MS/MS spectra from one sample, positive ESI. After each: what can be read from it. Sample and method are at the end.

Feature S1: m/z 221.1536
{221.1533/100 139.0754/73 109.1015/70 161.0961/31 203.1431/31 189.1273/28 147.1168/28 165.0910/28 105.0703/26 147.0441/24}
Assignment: The ion is C14H21O2+. Confidence 1.00. It comes off at 6.3 min.
Peak formulas, by exact mass: m/z 105.0703 C8H9+; m/z 109.1015 C8H13+; m/z 139.0754 C8H11O2+ loss of C6H10; m/z 147.1168 C11H15+ loss of C3H6O2; m/z 161.0961 C11H13O+ loss of C3H8O; m/z 165.0910 C10H13O2+ loss of C4H8; m/z 189.1273 C13H17O+ loss of CH4O; m/z 203.1431 C14H19O+ loss of H2O; m/z 221.1533 C14H21O2+ (precursor)

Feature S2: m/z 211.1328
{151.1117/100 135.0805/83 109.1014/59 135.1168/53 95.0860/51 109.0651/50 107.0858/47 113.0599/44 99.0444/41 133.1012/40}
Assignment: Ion C12H19O3+, likely [M+H]+ of C12H18O3; structure open. Confidence 0.79. It comes off at 6.3 min.
Peak formulas, by exact mass: m/z 95.0860 C7H11+; m/z 99.0444 C5H7O2+; m/z 107.0858 C8H11+; m/z 109.0651 C7H9O+; m/z 109.1014 C8H13+; m/z 113.0599 C6H9O2+ loss of C6H10O; m/z 135.0805 C9H11O+ loss of C3H8O2; m/z 135.1168 C10H15+ loss of C2H4O3; m/z 151.1117 C10H15O+ loss of C2H4O2

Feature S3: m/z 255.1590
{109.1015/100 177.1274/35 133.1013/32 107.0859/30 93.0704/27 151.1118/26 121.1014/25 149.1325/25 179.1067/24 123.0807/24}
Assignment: Ion C14H23O4+, likely [M+H]+ of C14H22O4; structure open. Confidence 0.91. It comes off at 6.5 min.
Candidates for C14H22O4 [M+H]+, with the chance of each: CC1CCC2C(C)(O)OC3OC4(C)CCC1C32O4: 0.07; CC1CCC2C(C)OC3OC4(C)CCC1C32OO4: 0.05; CC1=CC23OOC1(C)OC2(C)C(O)CCC3(C)C: 0.03; something else: 0.85
Peak formulas, by exact mass: m/z 93.0704 C7H9+; m/z 107.0859 C8H11+; m/z 109.1015 C8H13+; m/z 149.1325 C11H17+; m/z 151.1118 C10H15O+; m/z 177.1274 C12H17O+ loss of C2H6O3; m/z 179.1067 C11H15O2+ loss of C3H8O2

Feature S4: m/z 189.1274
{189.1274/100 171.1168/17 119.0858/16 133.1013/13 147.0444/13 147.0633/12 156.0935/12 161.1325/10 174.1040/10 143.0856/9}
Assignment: The ion is C13H17O+. Confidence 1.00. It comes off at 6.4 min.
Peak formulas, by exact mass: m/z 119.0858 C9H11+ loss of C4H6O; m/z 143.0856 C11H11+ loss of C2H6O; m/z 156.0935 C12H12+•; m/z 161.1325 C12H17+ loss of CO; m/z 171.1168 C13H15+ loss of H2O; m/z 174.1040 C12H14O+•; m/z 189.1274 C13H17O+ (precursor)

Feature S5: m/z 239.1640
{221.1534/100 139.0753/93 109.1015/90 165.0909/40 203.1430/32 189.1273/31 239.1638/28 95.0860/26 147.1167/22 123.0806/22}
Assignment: Ion C14H23O3+, likely [M+H]+ of C14H22O3; structure open. Confidence 0.85. It comes off at 6.3 min.
Peak formulas, by exact mass: m/z 95.0860 C7H11+; m/z 109.1015 C8H13+; m/z 139.0753 C8H11O2+; m/z 147.1167 C11H15+ loss of C3H8O3; m/z 165.0909 C10H13O2+ loss of C4H10O; m/z 189.1273 C13H17O+ loss of CH6O2; m/z 203.1430 C14H19O+ loss of 2 H2O; m/z 221.1534 C14H21O2+ loss of H2O; m/z 239.1638 C14H23O3+ (precursor)

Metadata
Source given for the study: environmental samples
Acquired on: Q Exactive
Sample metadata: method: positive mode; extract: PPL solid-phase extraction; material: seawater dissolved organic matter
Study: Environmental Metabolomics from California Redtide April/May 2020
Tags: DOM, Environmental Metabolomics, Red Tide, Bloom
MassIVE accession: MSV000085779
